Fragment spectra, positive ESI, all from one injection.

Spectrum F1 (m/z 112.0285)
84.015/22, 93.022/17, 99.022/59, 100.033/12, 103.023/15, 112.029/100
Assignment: No confident match or formula. Eluted at 318 s.

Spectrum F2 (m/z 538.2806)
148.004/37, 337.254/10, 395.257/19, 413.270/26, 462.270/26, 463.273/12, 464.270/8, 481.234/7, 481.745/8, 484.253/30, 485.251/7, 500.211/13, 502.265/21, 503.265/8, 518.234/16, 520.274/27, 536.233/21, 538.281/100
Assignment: C26H45NO7S, [M+Na]+: Taurocholic acid or an isomer (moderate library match). CC(CCC(=O)NCCS(=O)(=O)O)C1CCC2C3C(O)CC4CC(O)CCC4(C)C3CC(O)C12C. Eluted at 334 s.
Assigned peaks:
  538.281 C26H45NNaO7S+ (precursor)
  520.274 C26H43NNaO6S+ (loss of H2O)
  462.270 C26H40NO4S+ (loss of H5NaO3)

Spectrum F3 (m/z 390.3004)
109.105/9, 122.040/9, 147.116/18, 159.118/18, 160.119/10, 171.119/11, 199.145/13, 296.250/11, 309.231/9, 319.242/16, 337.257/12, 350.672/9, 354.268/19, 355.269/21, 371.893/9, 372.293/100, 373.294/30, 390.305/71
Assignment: Ion formula C24H40NO3+; adduct and structure open. Eluted at 336 s.
Assigned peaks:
  390.305 C24H40NO3+ (precursor)
  372.293 C24H38NO2+ (loss of H2O)
  319.242 C24H31+ (loss of H9NO3)
  159.118 C12H15+
  147.116 C11H15+

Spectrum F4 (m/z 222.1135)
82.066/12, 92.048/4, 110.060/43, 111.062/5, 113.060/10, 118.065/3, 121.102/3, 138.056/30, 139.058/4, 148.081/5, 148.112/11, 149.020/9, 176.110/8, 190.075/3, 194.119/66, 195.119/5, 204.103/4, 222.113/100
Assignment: C12H16NO3+; most likely C12H15NO3 as [M+H]+. No structure assigned. Eluted at 352 s.
Assigned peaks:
  222.113 C12H16NO3+ (precursor)
  204.103 C12H14NO2+ (loss of H2O)
  194.119 C11H16NO2+ (loss of CO)
  148.112 C10H14N+ (loss of C2H2O3)
  138.056 C7H8NO2+ (loss of C5H8O)
  121.102 C9H13+ (loss of C3H3NO3)
  118.065 C8H8N+ (loss of C4H8O3)
  113.060 C6H9O2+ (loss of C6H7NO)
  110.060 C6H8NO+ (loss of C6H8O2)
  82.066 C5H8N+ (loss of C7H8O3)

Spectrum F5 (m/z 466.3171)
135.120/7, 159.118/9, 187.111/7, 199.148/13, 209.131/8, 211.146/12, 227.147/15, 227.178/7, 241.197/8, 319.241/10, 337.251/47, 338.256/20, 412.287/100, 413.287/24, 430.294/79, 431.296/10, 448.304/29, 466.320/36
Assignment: C26H43NO6, seen as [M+H]+. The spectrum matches glycocholic acid, CC(CCC(=O)NCC(=O)O)C1CCC2C3C(O)CC4CC(O)CCC4(C)C3CC(O)C12C (MSI level 2). Eluted at 360 s.
Assigned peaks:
  466.320 C26H44NO6+ (precursor)
  448.304 C26H42NO5+ (loss of H2O)
  430.294 C26H40NO4+ (loss of 2 H2O)
  412.287 C26H38NO3+ (loss of 3 H2O)
  337.251 C24H33O+ (loss of C2H11NO5)
  319.241 C24H31+ (loss of C2H13NO6)
  241.197 C18H25+
  227.178 C17H23+
  199.148 C15H19+
  159.118 C12H15+

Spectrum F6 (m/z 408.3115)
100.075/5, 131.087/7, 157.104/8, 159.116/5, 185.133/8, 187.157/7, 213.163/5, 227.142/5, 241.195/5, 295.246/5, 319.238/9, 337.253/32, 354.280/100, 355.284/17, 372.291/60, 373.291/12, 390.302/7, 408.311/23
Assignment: C24H42NO4+; most likely C24H41NO4 as [M+H]+. No structure assigned. Eluted at 362 s.
Assigned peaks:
  408.311 C24H42NO4+ (precursor)
  390.302 C24H40NO3+ (loss of H2O)
  372.291 C24H38NO2+ (loss of 2 H2O)
  354.280 C24H36NO+ (loss of 3 H2O)
  337.253 C24H33O+ (loss of H9NO3)
  213.163 C16H21+ (loss of C8H21NO4)
  185.133 C14H17+
  159.116 C12H15+
  131.087 C10H11+
  100.075 C5H10NO+
Chance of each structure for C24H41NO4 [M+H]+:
  CC(CCC(N)=O)C1CCC2C3C(O)CC4CC(O)CCC4(C)C3CC(O)C12C (49%)
  CC(CCC(=O)O)C1CCC2C3C(O)CC4CC(N)CCC4(C)C3CC(O)C12C (6%)
  CC(CCC(N)=O)C1CCC2C3C(O)C(O)C4CC(O)CCC4(C)C3CCC12C (in silico) (3%)
  something else (42%)

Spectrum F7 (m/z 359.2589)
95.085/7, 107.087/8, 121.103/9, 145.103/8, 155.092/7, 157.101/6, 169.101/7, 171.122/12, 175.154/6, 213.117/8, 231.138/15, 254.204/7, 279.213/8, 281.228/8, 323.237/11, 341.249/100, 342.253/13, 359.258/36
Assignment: Ion formula C23H35O3+; adduct and structure open. Eluted at 365 s.
Assigned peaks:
  359.258 C23H35O3+ (precursor)
  341.249 C23H33O2+ (loss of H2O)
  323.237 C23H31O+ (loss of 2 H2O)
  281.228 C21H29+ (loss of C2H6O3)
  279.213 C21H27+ (loss of C2H8O3)
  231.138 C15H19O2+ (loss of C8H16O)
  169.101 C13H13+ (loss of C10H22O3)
  157.101 C12H13+
  145.103 C11H13+
  107.087 C8H11+
  95.085 C7H11+

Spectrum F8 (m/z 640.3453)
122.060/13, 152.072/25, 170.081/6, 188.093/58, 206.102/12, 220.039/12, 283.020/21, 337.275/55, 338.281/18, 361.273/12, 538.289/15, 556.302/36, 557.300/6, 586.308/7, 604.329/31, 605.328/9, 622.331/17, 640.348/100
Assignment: C29H55NO12P+; most likely C29H54NO12P as [M+H]+. No structure assigned. Class: Glycerophospholipids. Eluted at 462 s.
Assigned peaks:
  640.348 C29H55NO12P+ (precursor)
  604.329 C29H51NO10P+ (loss of 2 H2O)
  361.273 C23H37O3+
  338.281 C17H41NO3P+
  337.275 C21H37O3+
  206.102 C8H16NO5+
  188.093 C8H14NO4+
  170.081 C8H12NO3+
  152.072 C8H10NO2+
  122.060 C7H8NO+
Chance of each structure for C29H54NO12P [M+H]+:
  CCCCCC=CCC=CCCCCCCCC(=O)OCC(O)COP(=O)(O)OCCNCC1(O)OCC(O)C(O)C1O (44%)
  CCCCCC=CCC=CCCCCCCCC(=O)OC(CO)COP(=O)(O)OCCNCC1(O)OCC(O)C(O)C1O (27%)
  Hexosyl LPE 18:2, CCCCCC=CCC=CCCCCCCCC(=O)OC(CO)COP(=O)(O)OCCNC1OC(CO)C(O)C(O)C1O (6%)
  something else (23%)

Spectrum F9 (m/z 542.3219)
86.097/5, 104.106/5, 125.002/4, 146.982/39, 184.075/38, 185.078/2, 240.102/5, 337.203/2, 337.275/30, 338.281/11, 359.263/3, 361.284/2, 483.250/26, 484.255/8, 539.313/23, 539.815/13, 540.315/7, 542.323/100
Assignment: Ion formula C26H50NNaO7P+; adduct and structure open. Eluted at 470 s.
Assigned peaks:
  542.323 C26H50NNaO7P+ (precursor)
  483.250 C23H41NaO7P+ (loss of C3H9N)
  240.102 C15H14NO2+
  146.982 C2H5NaO4P+
  86.097 C5H12N+

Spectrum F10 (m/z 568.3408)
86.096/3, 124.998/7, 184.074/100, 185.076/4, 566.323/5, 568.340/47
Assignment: Ion formula C30H51NO7P+; adduct and structure open. Eluted at 475 s.
Assigned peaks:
  568.340 C30H51NO7P+ (precursor)
  184.074 C5H15NO4P+

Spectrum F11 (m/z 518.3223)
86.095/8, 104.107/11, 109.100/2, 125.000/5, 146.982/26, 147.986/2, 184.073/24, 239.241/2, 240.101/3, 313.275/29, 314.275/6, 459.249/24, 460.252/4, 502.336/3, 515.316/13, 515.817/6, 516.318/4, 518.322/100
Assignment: [M+Na]+ of LPC 16:0, C24H50NO7P. Eluted at 485 s.
Assigned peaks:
  518.322 C24H50NNaO7P+ (precursor)
  459.249 C21H41NaO7P+ (loss of C3H9N)
  313.275 C19H37O3+
  146.982 C2H5NaO4P+
  104.107 C5H14NO+
  86.095 C5H12N+

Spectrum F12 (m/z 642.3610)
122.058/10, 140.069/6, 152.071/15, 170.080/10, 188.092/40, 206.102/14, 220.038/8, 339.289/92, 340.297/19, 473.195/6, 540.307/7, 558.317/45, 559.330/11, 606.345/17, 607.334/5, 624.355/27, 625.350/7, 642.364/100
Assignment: No annotation. Eluted at 489 s.

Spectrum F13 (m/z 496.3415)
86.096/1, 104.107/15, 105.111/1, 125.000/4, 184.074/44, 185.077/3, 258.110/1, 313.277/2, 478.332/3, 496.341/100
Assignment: lysophosphatidylcholine; LPC 16:0; C24H50NO7P; [M+H]+. The spectrum gives chain length, not branching or attachment site. Eluted at 496 s.
Assigned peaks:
  496.341 C24H51NO7P+ (precursor)
  478.332 C24H49NO6P+ (loss of H2O)
  184.074 C5H15NO4P+
  125.000 C2H6O4P+
  104.107 C5H14NO+

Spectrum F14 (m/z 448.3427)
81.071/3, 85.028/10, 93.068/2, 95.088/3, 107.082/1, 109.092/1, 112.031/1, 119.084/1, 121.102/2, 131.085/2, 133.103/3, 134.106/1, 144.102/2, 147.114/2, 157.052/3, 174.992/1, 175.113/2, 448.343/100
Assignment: Ion formula C27H46NO4+; adduct and structure open. Eluted at 499 s.
Assigned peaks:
  448.343 C27H46NO4+ (precursor)
  175.113 C12H15O+
  144.102 C7H14NO2+
  131.085 C10H11+
  121.102 C9H13+
  85.028 C4H5O2+
  81.071 C6H9+

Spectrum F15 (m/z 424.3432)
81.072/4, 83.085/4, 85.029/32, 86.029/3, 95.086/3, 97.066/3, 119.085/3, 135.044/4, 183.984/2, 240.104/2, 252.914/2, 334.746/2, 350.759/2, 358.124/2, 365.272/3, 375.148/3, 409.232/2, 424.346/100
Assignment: Ion formula C25H46NO4+; adduct and structure open. Class: Fatty Acyls. Eluted at 501 s.
Assigned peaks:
  424.346 C25H46NO4+ (precursor)
  365.272 C22H37O4+ (loss of C3H9N)
  135.044 C8H7O2+
  119.085 C9H11+
  95.086 C7H11+
  85.029 C4H5O2+
  83.085 C6H11+

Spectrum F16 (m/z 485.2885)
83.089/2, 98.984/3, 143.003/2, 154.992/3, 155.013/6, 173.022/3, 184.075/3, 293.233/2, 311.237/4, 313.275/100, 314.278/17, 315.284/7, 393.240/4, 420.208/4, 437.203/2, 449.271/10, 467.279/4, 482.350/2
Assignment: C22H45O9P, [M+H]+: LPG 16:0 or an isomer (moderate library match). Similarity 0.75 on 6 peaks. Eluted at 509 s.
Assigned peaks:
  449.271 C22H42O7P+ (loss of 2 H2O)
  313.275 C19H37O3+ (loss of C3H9O6P)
  173.022 C3H10O6P+

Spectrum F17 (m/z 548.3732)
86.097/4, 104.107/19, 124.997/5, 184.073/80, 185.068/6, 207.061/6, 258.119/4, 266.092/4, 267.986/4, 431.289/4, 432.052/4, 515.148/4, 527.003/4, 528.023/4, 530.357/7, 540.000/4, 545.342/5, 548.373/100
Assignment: lysophosphatidylcholine; LPC 20:2; C28H54NO7P; [M+H]+. Double-bond position and branching are not determined. Eluted at 520 s.
Assigned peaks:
  548.373 C28H55NO7P+ (precursor)
  184.073 C5H15NO4P+
  104.107 C5H14NO+
  86.097 C5H12N+

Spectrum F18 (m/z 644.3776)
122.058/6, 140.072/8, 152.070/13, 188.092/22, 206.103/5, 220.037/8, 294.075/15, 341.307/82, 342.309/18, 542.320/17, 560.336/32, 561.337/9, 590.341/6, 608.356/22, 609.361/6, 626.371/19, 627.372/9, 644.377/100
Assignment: C29H59NO12P+; most likely C29H58NO12P as [M+H]+. No structure assigned. Eluted at 522 s.
Assigned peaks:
  644.377 C29H59NO12P+ (precursor)
  626.371 C29H57NO11P+ (loss of H2O)
  608.356 C29H55NO10P+ (loss of 2 H2O)
  560.336 C28H51NO8P+ (loss of CH8O4)
  341.307 C21H41O3+
  220.037 C7H11NO5P+
  206.103 C8H16NO5+
  188.092 C8H14NO4+
  152.070 C8H10NO2+
  140.072 C7H10NO2+
Chance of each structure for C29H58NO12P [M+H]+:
  CCCCCCCCCCCCCCCCCC(=O)OCC(O)COP(=O)(O)OCCNCC1(O)OCC(O)C(O)C1O (17%)
  CCCCCCCCCCCCCCCCCC(=O)OC(CO)COP(=O)(O)OCCNCC1(O)OCC(O)C(O)C1O (17%)
  something else (66%)

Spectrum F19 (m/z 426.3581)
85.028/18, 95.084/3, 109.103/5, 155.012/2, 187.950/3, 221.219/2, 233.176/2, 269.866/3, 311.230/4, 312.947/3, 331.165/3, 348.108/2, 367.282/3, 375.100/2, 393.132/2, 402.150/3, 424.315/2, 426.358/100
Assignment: acylcarnitine; CAR 18:1; C25H47NO4; [M+H]+. Eluted at 530 s.
Assigned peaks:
  426.358 C25H48NO4+ (precursor)
  233.176 C12H25O4+ (loss of C13H23N)
  85.028 C4H5O2+

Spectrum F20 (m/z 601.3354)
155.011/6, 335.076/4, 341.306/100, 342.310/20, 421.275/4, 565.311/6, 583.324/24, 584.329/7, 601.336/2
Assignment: [M+H]+ of LPI 18:0, C27H53O12P. Eluted at 532 s.
Assigned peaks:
  601.336 C27H54O12P+ (precursor)
  583.324 C27H52O11P+ (loss of H2O)
  565.311 C27H50O10P+ (loss of 2 H2O)
  341.306 C21H41O3+
  155.011 C3H8O5P+

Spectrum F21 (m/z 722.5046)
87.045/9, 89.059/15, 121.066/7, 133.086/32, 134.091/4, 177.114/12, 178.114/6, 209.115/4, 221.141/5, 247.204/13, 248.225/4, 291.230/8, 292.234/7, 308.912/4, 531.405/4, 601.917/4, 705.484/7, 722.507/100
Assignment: Ion formula C37H72NO12+; adduct and structure open. Eluted at 537 s.
Assigned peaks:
  722.507 C37H72NO12+ (precursor)
  705.484 C37H69O12+ (loss of NH3)
  247.204 C17H27O+
  133.086 C6H13O3+
  121.066 C8H9O+
  89.059 C4H9O2+
  87.045 C4H7O2+

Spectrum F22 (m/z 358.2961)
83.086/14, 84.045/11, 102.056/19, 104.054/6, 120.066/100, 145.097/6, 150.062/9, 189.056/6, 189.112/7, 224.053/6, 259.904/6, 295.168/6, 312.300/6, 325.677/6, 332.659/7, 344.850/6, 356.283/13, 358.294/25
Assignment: Ion formula C20H40NO4+; adduct and structure open. Eluted at 558 s.
Assigned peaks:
  358.294 C20H40NO4+ (precursor)
  189.112 C9H17O4+ (loss of C11H23N)
  120.066 C4H10NO3+
  102.056 C4H8NO2+
  84.045 C4H6NO+
  83.086 C6H11+

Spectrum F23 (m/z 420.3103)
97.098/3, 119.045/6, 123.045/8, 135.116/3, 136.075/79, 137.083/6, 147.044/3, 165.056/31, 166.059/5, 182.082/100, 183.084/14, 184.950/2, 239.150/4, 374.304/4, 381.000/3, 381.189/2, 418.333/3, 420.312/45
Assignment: Tentative: Tyr-C16:0 (C25H41NO4, [M+H]+), CCCCCCCCCCCCCCCC(=O)NC(Cc1ccc(O)cc1)C(=O)O, or a close isomer. Chain isomers are possible. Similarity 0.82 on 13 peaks. Eluted at 572 s.
Assigned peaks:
  420.312 C25H42NO4+ (precursor)
  182.082 C9H12NO3+
  165.056 C9H9O3+
  147.044 C9H7O2+
  136.075 C8H10NO+
  135.116 C10H15+
  123.045 C7H7O2+

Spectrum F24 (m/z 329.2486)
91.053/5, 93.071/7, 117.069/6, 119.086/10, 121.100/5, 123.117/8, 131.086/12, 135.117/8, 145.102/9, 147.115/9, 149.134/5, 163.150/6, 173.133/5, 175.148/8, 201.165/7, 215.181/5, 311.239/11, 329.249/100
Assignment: Ion formula C22H33O2+; adduct and structure open. Eluted at 602 s.
Assigned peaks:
  329.249 C22H33O2+ (precursor)
  311.239 C22H31O+ (loss of H2O)
  215.181 C16H23+ (loss of C6H10O2)
  201.165 C15H21+ (loss of C7H12O2)
  175.148 C13H19+ (loss of C9H14O2)
  173.133 C13H17+ (loss of C9H16O2)
  149.134 C11H17+ (loss of C11H16O2)
  145.102 C11H13+ (loss of C11H20O2)
  135.117 C10H15+ (loss of C12H18O2)
  131.086 C10H11+ (loss of C12H22O2)
  123.117 C9H15+
  119.086 C9H11+
  93.071 C7H9+
  91.053 C7H7+

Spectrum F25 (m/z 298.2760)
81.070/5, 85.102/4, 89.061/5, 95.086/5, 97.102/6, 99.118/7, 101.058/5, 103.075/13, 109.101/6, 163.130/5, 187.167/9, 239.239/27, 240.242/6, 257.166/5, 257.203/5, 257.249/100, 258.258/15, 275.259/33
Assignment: Ion formula C18H36NO2+; adduct and structure open. Eluted at 638 s.
Assigned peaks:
  257.249 C16H33O2+ (loss of C2H3N)
  239.239 C16H31O+ (loss of C2H5NO)
  109.101 C8H13+ (loss of C10H23NO2)
  103.075 C5H11O2+ (loss of C13H25N)
  99.118 C7H15+ (loss of C11H21NO2)
  97.102 C7H13+
  95.086 C7H11+
  85.102 C6H13+
  81.070 C6H9+

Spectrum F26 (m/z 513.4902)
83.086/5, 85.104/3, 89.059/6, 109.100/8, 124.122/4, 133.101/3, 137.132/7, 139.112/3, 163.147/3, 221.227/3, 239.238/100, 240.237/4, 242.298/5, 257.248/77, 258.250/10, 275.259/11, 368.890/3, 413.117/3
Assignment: Ion formula C32H65O4+; adduct and structure open. Eluted at 639 s.
Assigned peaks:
  275.259 C16H35O3+
  257.248 C16H33O2+
  239.238 C16H31O+
  137.132 C10H17+
  109.100 C8H13+
  83.086 C6H11+

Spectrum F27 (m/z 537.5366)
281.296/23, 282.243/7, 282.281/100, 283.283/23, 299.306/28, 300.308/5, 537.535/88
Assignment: C34H69N2O2+; most likely C34H68N2O2 as [M+H]+. No structure assigned. Eluted at 699 s.
Assigned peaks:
  537.535 C34H69N2O2+ (precursor)
  299.306 C18H39N2O+
  282.281 C18H36NO+
  282.243 C17H32NO2+
  281.296 C18H37N2+
Chance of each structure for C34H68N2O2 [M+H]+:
  N-[2-(hexadecanoylamino)ethyl]hexadecanamide, CCCCCCCCCCCCCCCC(=O)NCCNC(=O)CCCCCCCCCCCCCCC (58%)
  something else (42%)

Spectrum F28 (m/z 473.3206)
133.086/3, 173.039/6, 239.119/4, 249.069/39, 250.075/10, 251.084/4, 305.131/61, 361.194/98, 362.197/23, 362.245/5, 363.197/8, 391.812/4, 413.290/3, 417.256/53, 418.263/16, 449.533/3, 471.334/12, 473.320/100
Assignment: C29H46O3P+; most likely C29H45O3P as [M+H]+. No structure assigned. Eluted at 708 s.
Assigned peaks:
  473.320 C29H46O3P+ (precursor)
  417.256 C25H38O3P+ (loss of C4H8)
  361.194 C21H30O3P+ (loss of C8H16)
  305.131 C17H22O3P+ (loss of C12H24)
  251.084 C13H16O3P+
Chance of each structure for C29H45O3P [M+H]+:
  CC(C)(C)c1ccc(OP(C)(=O)Oc2ccc(C(C)(C)C)cc2C(C)(C)C)c(C(C)(C)C)c1 (25%)
  bis(2,4-ditert-butylphenyl) methyl phosphite, COP(Oc1ccc(C(C)(C)C)cc1C(C)(C)C)Oc1ccc(C(C)(C)C)cc1C(C)(C)C (14%)
  Cc1cc(C(C)(C)C)c(OP(O)Oc2ccc(C(C)(C)C)cc2C(C)(C)C)c(C(C)(C)C)c1 (11%)
  something else (50%)

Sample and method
Organism or sample type: Mus musculus
Acquired on: maXis
This injection: material: liver; treatment: poly I:C, no Streptococcus
Study: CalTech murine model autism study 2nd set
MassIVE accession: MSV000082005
